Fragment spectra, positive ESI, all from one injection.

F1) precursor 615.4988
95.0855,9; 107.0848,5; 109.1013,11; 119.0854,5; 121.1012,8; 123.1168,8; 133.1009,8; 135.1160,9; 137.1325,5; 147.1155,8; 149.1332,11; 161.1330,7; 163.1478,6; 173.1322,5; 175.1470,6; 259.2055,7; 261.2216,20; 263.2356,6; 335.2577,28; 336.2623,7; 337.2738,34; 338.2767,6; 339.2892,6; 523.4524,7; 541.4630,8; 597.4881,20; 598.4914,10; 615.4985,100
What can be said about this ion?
The ion is C39H67O5+. Class: Glycerolipids. Confidence 1.00. It comes off at 10.5 min.
Fragment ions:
  m/z 95.0855 C7H11+
  m/z 107.0848 C8H11+
  m/z 109.1013 C8H13+
  m/z 119.0854 C9H11+
  m/z 121.1012 C9H13+
  m/z 123.1168 C9H15+
  m/z 133.1009 C10H13+
  m/z 135.1160 C10H15+
  m/z 137.1325 C10H17+
  m/z 149.1332 C11H17+
  m/z 161.1330 C12H17+
  m/z 163.1478 C12H19+
  m/z 173.1322 C13H17+
  m/z 259.2055 C18H27O+
  m/z 261.2216 C18H29O+
  m/z 263.2356 C18H31O+
  m/z 335.2577 C21H35O3+
  m/z 337.2738 C21H37O3+
  m/z 339.2892 C21H39O3+
  m/z 523.4524 C36H59O2+ (C3H8O3 lost)
  m/z 541.4630 C36H61O3+ (C3H6O2 lost)
  m/z 597.4881 C39H65O4+ (H2O lost)
  m/z 615.4985 precursor

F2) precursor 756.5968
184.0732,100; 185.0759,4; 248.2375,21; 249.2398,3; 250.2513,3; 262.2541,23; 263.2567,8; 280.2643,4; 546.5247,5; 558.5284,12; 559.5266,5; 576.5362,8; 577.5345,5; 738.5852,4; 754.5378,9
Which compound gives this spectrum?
Unknown. It comes off at 10.8 min.

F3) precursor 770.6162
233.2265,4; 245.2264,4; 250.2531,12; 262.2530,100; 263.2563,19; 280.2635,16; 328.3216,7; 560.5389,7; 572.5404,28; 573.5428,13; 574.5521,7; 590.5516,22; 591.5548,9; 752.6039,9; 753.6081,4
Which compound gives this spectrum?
Lipid HexCer 38:2;O3 (C44H83NO9, [M+H]+); chains and positions are not fixed. Confidence 0.99. It comes off at 11.0 min.
Fragment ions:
  m/z 233.2265 C17H29+
  m/z 245.2264 C18H29+
  m/z 250.2531 C17H32N+
  m/z 262.2530 C18H32N+
  m/z 280.2635 C18H34NO+
  m/z 328.3216 C20H42NO2+
  m/z 560.5389 C37H70NO2+
  m/z 572.5404 C38H70NO2+
  m/z 574.5521 C38H72NO2+
  m/z 590.5516 C38H72NO3+
  m/z 752.6039 C44H82NO8+ (H2O lost)

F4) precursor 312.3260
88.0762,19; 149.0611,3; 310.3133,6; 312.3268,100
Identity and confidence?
The ion is C20H42NO+. Confidence 0.98. It comes off at 9.4 min.
Fragment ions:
  m/z 88.0762 C4H10NO+
  m/z 312.3268 precursor

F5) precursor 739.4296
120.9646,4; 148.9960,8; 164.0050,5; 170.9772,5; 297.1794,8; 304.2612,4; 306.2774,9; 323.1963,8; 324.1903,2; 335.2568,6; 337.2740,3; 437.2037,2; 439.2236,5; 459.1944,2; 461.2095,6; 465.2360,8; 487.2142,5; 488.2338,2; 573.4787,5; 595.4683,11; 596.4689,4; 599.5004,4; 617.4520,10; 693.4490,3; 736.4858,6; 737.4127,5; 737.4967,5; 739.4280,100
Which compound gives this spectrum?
No annotation. It comes off at 12.4 min.

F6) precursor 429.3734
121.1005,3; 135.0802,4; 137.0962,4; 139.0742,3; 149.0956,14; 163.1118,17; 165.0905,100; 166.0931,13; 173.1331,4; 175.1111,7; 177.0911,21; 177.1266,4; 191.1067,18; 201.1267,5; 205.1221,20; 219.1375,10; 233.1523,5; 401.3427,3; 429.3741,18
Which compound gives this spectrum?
The ion is C29H49O2+. Class: Prenol lipids. Confidence 0.99. It comes off at 10.7 min.
Candidates, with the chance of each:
  12% Cc1c(C)c2c(c(C)c1O)C=CC(C)(CCCC(C)CCCC(C)CCCC(C)C)O2 as [M+H]+
  9% Tocopherylquinone, CC1=C(C)C(=O)C(CCC(C)(O)CCCC(C)CCCC(C)CCCC(C)C)=C(C)C1=O as [M+H-H2O]+
  4% Cc1c(C)c2c(c(C)c1O)CCC(C)(CCCC(C)CCCC(C)CCCC(C)(C)O)O2 as [M+H-H2O]+
  3% 13-hydroxy-alpha-tocopherol, Cc1c(C)c2c(c(C)c1O)CCC(C)(CCCC(C)CCCC(C)CCCC(C)CO)O2 as [M+H-H2O]+
  72% not listed
Fragment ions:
  m/z 137.0962 C9H13O+
  m/z 149.0956 C10H13O+
  m/z 163.1118 C11H15O+
  m/z 165.0905 C10H13O2+
  m/z 173.1331 C13H17+
  m/z 175.1111 C12H15O+
  m/z 177.0911 C11H13O2+
  m/z 191.1067 C12H15O2+
  m/z 201.1267 C14H17O+
  m/z 205.1221 C13H17O2+
  m/z 219.1375 C14H19O2+
  m/z 233.1523 C15H21O2+
  m/z 429.3741 precursor

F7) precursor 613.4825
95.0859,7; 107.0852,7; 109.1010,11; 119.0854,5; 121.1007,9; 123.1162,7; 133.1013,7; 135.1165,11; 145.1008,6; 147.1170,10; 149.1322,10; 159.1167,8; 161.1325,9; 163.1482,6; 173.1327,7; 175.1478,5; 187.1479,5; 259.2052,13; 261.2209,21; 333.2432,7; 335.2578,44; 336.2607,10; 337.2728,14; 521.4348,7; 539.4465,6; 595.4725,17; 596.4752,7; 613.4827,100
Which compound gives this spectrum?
The ion is C39H65O5+. Class: Glycerolipids. Confidence 1.00. It comes off at 9.6 min.
Fragment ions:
  m/z 95.0859 C7H11+
  m/z 107.0852 C8H11+
  m/z 109.1010 C8H13+
  m/z 119.0854 C9H11+
  m/z 121.1007 C9H13+
  m/z 123.1162 C9H15+
  m/z 133.1013 C10H13+
  m/z 135.1165 C10H15+
  m/z 145.1008 C11H13+
  m/z 147.1170 C11H15+
  m/z 149.1322 C11H17+
  m/z 159.1167 C12H15+
  m/z 161.1325 C12H17+
  m/z 163.1482 C12H19+
  m/z 173.1327 C13H17+
  m/z 175.1478 C13H19+
  m/z 187.1479 C14H19+
  m/z 259.2052 C18H27O+
  m/z 261.2209 C18H29O+
  m/z 333.2432 C21H33O3+
  m/z 335.2578 C21H35O3+
  m/z 337.2728 C21H37O3+
  m/z 521.4348 C36H57O2+ (C3H8O3 lost)
  m/z 539.4465 C36H59O3+ (C3H6O2 lost)
  m/z 595.4725 C39H63O4+ (H2O lost)
  m/z 613.4827 precursor

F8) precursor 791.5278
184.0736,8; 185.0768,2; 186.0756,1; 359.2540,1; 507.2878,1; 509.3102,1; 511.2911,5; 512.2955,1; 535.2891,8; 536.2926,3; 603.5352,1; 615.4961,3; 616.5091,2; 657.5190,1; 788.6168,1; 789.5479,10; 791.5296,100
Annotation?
No annotation. It comes off at 11.0 min.

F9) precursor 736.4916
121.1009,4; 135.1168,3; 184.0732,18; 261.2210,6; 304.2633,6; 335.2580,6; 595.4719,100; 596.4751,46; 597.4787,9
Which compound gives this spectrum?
The ion is C41H71NO8P+. Class: Glycerophospholipids. Confidence 1.00. It comes off at 9.7 min.
Fragment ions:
  m/z 121.1009 C9H13+
  m/z 184.0732 C5H15NO4P+
  m/z 261.2210 C18H29O+
  m/z 304.2633 C20H34NO+
  m/z 335.2580 C21H35O3+
  m/z 595.4719 C39H63O4+

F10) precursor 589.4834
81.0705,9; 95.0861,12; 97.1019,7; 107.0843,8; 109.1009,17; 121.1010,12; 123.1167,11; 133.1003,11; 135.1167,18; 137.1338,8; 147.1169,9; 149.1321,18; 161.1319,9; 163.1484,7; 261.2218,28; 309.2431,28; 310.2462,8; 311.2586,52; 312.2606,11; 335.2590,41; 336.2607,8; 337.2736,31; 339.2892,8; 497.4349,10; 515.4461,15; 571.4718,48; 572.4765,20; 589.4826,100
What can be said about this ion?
C37H65O5+; most likely C37H64O5 as [M+H]+. No structure assigned. Class: Glycerolipids. Confidence 0.98. It comes off at 10.4 min.
Fragment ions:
  m/z 81.0705 C6H9+
  m/z 95.0861 C7H11+
  m/z 97.1019 C7H13+
  m/z 109.1009 C8H13+
  m/z 121.1010 C9H13+
  m/z 123.1167 C9H15+
  m/z 133.1003 C10H13+
  m/z 135.1167 C10H15+
  m/z 147.1169 C11H15+
  m/z 149.1321 C11H17+
  m/z 161.1319 C12H17+
  m/z 163.1484 C12H19+
  m/z 261.2218 C18H29O+
  m/z 309.2431 C19H33O3+
  m/z 311.2586 C19H35O3+
  m/z 335.2590 C21H35O3+
  m/z 337.2736 C21H37O3+
  m/z 339.2892 C21H39O3+
  m/z 497.4349 C34H57O2+ (C3H8O3 lost)
  m/z 515.4461 C34H59O3+ (C3H6O2 lost)
  m/z 571.4718 C37H63O4+ (H2O lost)
  m/z 589.4826 precursor

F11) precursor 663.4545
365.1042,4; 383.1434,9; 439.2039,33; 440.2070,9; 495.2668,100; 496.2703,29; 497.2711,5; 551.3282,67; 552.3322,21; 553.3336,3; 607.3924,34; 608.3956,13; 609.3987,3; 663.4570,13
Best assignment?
Neutral formula C42H63O4P ([M+H]+); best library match Tris(2,4-di-tert-butylphenyl)phosphate, SMILES CC(C)(C)c1ccc(OP(=O)(Oc2ccc(C(C)(C)C)cc2C(C)(C)C)Oc2ccc(C(C)(C)C)cc2C(C)(C)C)c(C(C)(C)C)c1. Compound class: Organic acids and derivatives > Organic phosphoric acids and derivatives. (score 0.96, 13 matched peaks). It comes off at 11.8 min.
Fragment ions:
  m/z 439.2039 C26H32O4P+
  m/z 495.2668 C30H40O4P+
  m/z 551.3282 C34H48O4P+
  m/z 607.3924 C38H56O4P+ (C4H8 lost)
  m/z 663.4570 precursor

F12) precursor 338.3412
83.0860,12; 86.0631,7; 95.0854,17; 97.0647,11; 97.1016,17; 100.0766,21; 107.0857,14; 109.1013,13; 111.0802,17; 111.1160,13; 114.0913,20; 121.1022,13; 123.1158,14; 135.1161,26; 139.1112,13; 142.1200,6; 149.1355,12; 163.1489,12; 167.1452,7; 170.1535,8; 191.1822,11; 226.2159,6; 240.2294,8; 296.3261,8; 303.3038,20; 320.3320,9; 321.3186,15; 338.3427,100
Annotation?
Lipid FA 22:1 amide (C22H43NO, [M+H]+); chains and positions are not fixed. Confidence 0.94. It comes off at 9.7 min.
Fragment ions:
  m/z 83.0860 C6H11+
  m/z 95.0854 C7H11+
  m/z 97.0647 C6H9O+
  m/z 97.1016 C7H13+
  m/z 100.0766 C5H10NO+
  m/z 107.0857 C8H11+
  m/z 109.1013 C8H13+
  m/z 111.0802 C7H11O+
  m/z 111.1160 C8H15+
  m/z 114.0913 C6H12NO+
  m/z 123.1158 C9H15+
  m/z 135.1161 C10H15+
  m/z 139.1112 C9H15O+
  m/z 163.1489 C12H19+
  m/z 170.1535 C10H20NO+
  m/z 226.2159 C14H28NO+
  m/z 303.3038 C22H39+ (H2O + NH3 lost)
  m/z 320.3320 C22H42N+ (H2O lost)
  m/z 338.3427 precursor

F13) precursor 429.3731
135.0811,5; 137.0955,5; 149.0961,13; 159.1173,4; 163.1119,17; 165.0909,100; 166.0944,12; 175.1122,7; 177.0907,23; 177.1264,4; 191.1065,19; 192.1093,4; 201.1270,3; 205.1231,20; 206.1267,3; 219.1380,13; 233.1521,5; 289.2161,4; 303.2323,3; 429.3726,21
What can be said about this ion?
The ion is C29H49O2+. Class: Prenol lipids. Confidence 0.99. It comes off at 10.7 min.
Candidates, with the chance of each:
  12% Cc1c(C)c2c(c(C)c1O)C=CC(C)(CCCC(C)CCCC(C)CCCC(C)C)O2 as [M+H]+
  9% Tocopherylquinone, CC1=C(C)C(=O)C(CCC(C)(O)CCCC(C)CCCC(C)CCCC(C)C)=C(C)C1=O as [M+H-H2O]+
  4% Cc1c(C)c2c(c(C)c1O)CCC(C)(CCCC(C)CCCC(C)CCCC(C)(C)O)O2 as [M+H-H2O]+
  3% 13-hydroxy-alpha-tocopherol, Cc1c(C)c2c(c(C)c1O)CCC(C)(CCCC(C)CCCC(C)CCCC(C)CO)O2 as [M+H-H2O]+
  72% not listed
Fragment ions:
  m/z 135.0811 C9H11O+
  m/z 137.0955 C9H13O+
  m/z 149.0961 C10H13O+
  m/z 163.1119 C11H15O+
  m/z 165.0909 C10H13O2+
  m/z 175.1122 C12H15O+
  m/z 177.0907 C11H13O2+
  m/z 191.1065 C12H15O2+
  m/z 205.1231 C13H17O2+
  m/z 219.1380 C14H19O2+
  m/z 233.1521 C15H21O2+
  m/z 429.3726 precursor

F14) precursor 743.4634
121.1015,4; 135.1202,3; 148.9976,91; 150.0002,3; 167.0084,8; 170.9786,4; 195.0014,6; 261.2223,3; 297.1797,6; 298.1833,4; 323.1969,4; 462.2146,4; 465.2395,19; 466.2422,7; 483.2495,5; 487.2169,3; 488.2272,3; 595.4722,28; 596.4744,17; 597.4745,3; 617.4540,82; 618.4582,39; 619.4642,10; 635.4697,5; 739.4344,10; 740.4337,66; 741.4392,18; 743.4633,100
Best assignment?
C41H69NaO8P+; most likely C41H69O8P as [M+Na]+. No structure assigned. Class: Glycerophospholipids. Confidence 0.93. It comes off at 12.5 min.
Candidates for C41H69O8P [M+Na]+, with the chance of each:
  52% CCC=CCC=CCC=CCCCCCCCC(=O)OCC(COP(=O)(O)OCC)OC(=O)CCCCCCCC=CCC=CCC=CCC
  11% CCC=CCC=CCC=CCCCCCCCCCC(=O)OC(COC(=O)CCCCCC=CCC=CCC=CCC)COP(=O)(O)OCC
  37% not listed
Fragment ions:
  m/z 121.1015 C9H13+
  m/z 148.9976 C2H7NaO4P+
  m/z 167.0084 C2H9NaO5P+
  m/z 635.4697 C41H63O5+
  m/z 743.4633 precursor

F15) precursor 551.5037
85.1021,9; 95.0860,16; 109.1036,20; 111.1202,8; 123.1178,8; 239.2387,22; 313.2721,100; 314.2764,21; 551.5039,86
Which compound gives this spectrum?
The ion is C35H67O4+. Class: Glycerolipids. Confidence 0.99. It comes off at 10.4 min.
Fragment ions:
  m/z 85.1021 C6H13+
  m/z 95.0860 C7H11+
  m/z 313.2721 C19H37O3+
  m/z 551.5039 precursor

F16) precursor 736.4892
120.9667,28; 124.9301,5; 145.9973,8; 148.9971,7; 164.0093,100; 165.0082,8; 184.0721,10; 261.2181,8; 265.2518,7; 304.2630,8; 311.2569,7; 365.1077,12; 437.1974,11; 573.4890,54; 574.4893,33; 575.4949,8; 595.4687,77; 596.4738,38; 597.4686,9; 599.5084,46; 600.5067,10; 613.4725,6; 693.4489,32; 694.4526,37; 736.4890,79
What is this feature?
The ion is C39H72NNaO8P+. Class: Glycerophospholipids. Confidence 0.99. It comes off at 11.4 min.
Fragment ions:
  m/z 145.9973 C2H6NNaO3P+
  m/z 148.9971 C2H7NaO4P+
  m/z 261.2181 C16H30NaO+
  m/z 265.2518 C18H33O+
  m/z 304.2630 C20H34NO+
  m/z 573.4890 C37H65O4+
  m/z 595.4687 C37H64NaO4+
  m/z 613.4725 C37H67NaO3P+
  m/z 693.4489 C37H67NaO8P+ (C2H5N lost)
  m/z 694.4526 C37H68NaO8P+•
  m/z 736.4890 precursor

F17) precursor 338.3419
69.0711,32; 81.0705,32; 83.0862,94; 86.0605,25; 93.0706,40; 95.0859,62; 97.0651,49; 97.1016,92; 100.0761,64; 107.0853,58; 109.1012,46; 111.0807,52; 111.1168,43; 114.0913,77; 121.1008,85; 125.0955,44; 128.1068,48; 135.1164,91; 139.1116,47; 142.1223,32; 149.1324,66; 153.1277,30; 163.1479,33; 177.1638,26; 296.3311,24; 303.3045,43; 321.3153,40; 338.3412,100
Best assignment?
The ion is C22H44NO+. Class: Fatty Acyls. Confidence 1.00. It comes off at 9.7 min.
Fragment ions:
  m/z 81.0705 C6H9+
  m/z 83.0862 C6H11+
  m/z 86.0605 C4H8NO+
  m/z 93.0706 C7H9+
  m/z 95.0859 C7H11+
  m/z 97.0651 C6H9O+
  m/z 97.1016 C7H13+
  m/z 100.0761 C5H10NO+
  m/z 107.0853 C8H11+
  m/z 109.1012 C8H13+
  m/z 111.0807 C7H11O+
  m/z 111.1168 C8H15+
  m/z 114.0913 C6H12NO+
  m/z 121.1008 C9H13+
  m/z 125.0955 C8H13O+
  m/z 128.1068 C7H14NO+
  m/z 135.1164 C10H15+
  m/z 139.1116 C9H15O+
  m/z 142.1223 C8H16NO+
  m/z 149.1324 C11H17+
  m/z 153.1277 C10H17O+
  m/z 163.1479 C12H19+
  m/z 177.1638 C13H21+
  m/z 296.3311 C20H42N+ (C2H2O lost)
  m/z 303.3045 C22H39+ (H2O + NH3 lost)
  m/z 321.3153 C22H41O+ (NH3 lost)
  m/z 338.3412 precursor

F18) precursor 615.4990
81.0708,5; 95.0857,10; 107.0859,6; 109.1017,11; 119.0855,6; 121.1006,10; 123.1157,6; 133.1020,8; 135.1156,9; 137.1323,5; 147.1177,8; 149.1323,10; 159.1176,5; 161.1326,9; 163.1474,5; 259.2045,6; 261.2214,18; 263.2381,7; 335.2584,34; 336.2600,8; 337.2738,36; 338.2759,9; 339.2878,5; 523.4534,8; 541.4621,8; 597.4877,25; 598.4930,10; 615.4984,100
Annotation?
Best ion formula, uncertain: C39H67O5+. It comes off at 9.9 min.
Fragment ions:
  m/z 95.0857 C7H11+
  m/z 107.0859 C8H11+
  m/z 109.1017 C8H13+
  m/z 119.0855 C9H11+
  m/z 121.1006 C9H13+
  m/z 133.1020 C10H13+
  m/z 137.1323 C10H17+
  m/z 147.1177 C11H15+
  m/z 149.1323 C11H17+
  m/z 159.1176 C12H15+
  m/z 161.1326 C12H17+
  m/z 163.1474 C12H19+
  m/z 259.2045 C18H27O+
  m/z 261.2214 C18H29O+
  m/z 263.2381 C18H31O+
  m/z 335.2584 C21H35O3+
  m/z 337.2738 C21H37O3+
  m/z 339.2878 C21H39O3+
  m/z 523.4534 C36H59O2+ (C3H8O3 lost)
  m/z 541.4621 C36H61O3+ (C3H6O2 lost)
  m/z 597.4877 C39H65O4+ (H2O lost)
  m/z 615.4984 precursor

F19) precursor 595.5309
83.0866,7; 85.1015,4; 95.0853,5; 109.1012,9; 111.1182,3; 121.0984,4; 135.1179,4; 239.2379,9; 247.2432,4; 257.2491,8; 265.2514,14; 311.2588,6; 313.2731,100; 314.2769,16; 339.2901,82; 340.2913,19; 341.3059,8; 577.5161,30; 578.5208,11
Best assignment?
Best ion formula, uncertain: C37H71O5+. It comes off at 11.0 min.
Fragment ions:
  m/z 85.1015 C6H13+
  m/z 95.0853 C7H11+
  m/z 109.1012 C8H13+
  m/z 239.2379 C16H31O+
  m/z 265.2514 C18H33O+
  m/z 311.2588 C19H35O3+
  m/z 313.2731 C19H37O3+
  m/z 339.2901 C21H39O3+
  m/z 341.3059 C21H41O3+
  m/z 577.5161 C37H69O4+ (H2O lost)

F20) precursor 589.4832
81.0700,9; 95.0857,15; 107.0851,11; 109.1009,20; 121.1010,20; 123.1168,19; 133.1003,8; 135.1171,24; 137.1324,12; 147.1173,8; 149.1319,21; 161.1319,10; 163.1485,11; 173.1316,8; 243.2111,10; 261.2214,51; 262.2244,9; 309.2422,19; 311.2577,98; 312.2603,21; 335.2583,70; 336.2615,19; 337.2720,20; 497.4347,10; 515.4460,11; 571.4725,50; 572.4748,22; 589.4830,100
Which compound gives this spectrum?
The ion is C37H65O5+. Class: Glycerolipids. Confidence 1.00. It comes off at 9.8 min.
Fragment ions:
  m/z 81.0700 C6H9+
  m/z 95.0857 C7H11+
  m/z 107.0851 C8H11+
  m/z 109.1009 C8H13+
  m/z 121.1010 C9H13+
  m/z 123.1168 C9H15+
  m/z 133.1003 C10H13+
  m/z 135.1171 C10H15+
  m/z 137.1324 C10H17+
  m/z 147.1173 C11H15+
  m/z 149.1319 C11H17+
  m/z 161.1319 C12H17+
  m/z 163.1485 C12H19+
  m/z 173.1316 C13H17+
  m/z 243.2111 C18H27+
  m/z 261.2214 C18H29O+
  m/z 309.2422 C19H33O3+
  m/z 311.2577 C19H35O3+
  m/z 335.2583 C21H35O3+
  m/z 337.2720 C21H37O3+
  m/z 497.4347 C34H57O2+ (C3H8O3 lost)
  m/z 515.4460 C34H59O3+ (C3H6O2 lost)
  m/z 571.4725 C37H63O4+ (H2O lost)
  m/z 589.4830 precursor

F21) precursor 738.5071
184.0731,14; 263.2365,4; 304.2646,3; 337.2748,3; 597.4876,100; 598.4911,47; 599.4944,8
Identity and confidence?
The ion is C41H73NO8P+. Class: Glycerophospholipids. Confidence 1.00. It comes off at 10.1 min.
Fragment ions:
  m/z 184.0731 C5H15NO4P+
  m/z 263.2365 C18H31O+
  m/z 597.4876 C39H65O4+

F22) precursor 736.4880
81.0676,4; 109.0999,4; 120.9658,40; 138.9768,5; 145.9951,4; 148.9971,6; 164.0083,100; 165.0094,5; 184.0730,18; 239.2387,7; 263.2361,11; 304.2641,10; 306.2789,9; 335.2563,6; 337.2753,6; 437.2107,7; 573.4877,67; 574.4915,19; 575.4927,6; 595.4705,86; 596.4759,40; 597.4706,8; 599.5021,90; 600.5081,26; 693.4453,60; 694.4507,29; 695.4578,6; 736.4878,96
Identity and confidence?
The ion is C39H72NNaO8P+. Class: Glycerophospholipids. Confidence 0.99. It comes off at 10.9 min.
Fragment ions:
  m/z 148.9971 C2H7NaO4P+
  m/z 164.0083 C2H8NNaO4P+
  m/z 263.2361 C18H31O+
  m/z 304.2641 C20H34NO+
  m/z 306.2789 C20H36NO+
  m/z 337.2753 C21H37O3+
  m/z 599.5021 C37H68NaO4+
  m/z 693.4453 C37H67NaO8P+ (C2H5N lost)
  m/z 695.4578 C37H69NaO8P+ (C2H3N lost)
  m/z 736.4878 precursor

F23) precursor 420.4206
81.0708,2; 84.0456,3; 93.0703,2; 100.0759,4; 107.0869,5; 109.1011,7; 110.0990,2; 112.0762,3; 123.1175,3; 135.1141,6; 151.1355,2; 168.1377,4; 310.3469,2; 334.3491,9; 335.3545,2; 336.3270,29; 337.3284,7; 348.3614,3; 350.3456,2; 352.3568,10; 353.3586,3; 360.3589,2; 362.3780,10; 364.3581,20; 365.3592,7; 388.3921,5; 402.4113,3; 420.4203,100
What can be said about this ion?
Level 4: C28H53NO | [M+H]+. It comes off at 10.7 min.
Fragment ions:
  m/z 81.0708 C6H9+
  m/z 93.0703 C7H9+
  m/z 100.0759 C5H10NO+
  m/z 109.1011 C8H13+
  m/z 112.0762 C6H10NO+
  m/z 123.1175 C9H15+
  m/z 168.1377 C10H18NO+
  m/z 310.3469 C21H44N+
  m/z 336.3270 C22H42NO+ (C6H12 lost)
  m/z 348.3614 C24H46N+ (C4H8O lost)
  m/z 352.3568 C23H46NO+ (C5H8 lost)
  m/z 362.3780 C25H48N+ (C3H6O lost)
  m/z 364.3581 C24H46NO+ (C4H8 lost)
  m/z 388.3921 C27H50N+ (CH4O lost)
  m/z 402.4113 C28H52N+ (H2O lost)
  m/z 420.4203 precursor

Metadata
Source given for the study: food metagenome
Acquired on: maXis
Sample: food category: food_source_plant; method: C18 reverse phase UHPLC, ESI positive, Bruker maXis impact HD; setting: solid material, frozen; material: Banana_raw; extract: ethanol-water (19:1)
Title: GFOP - Food - Beverage - Data set 1
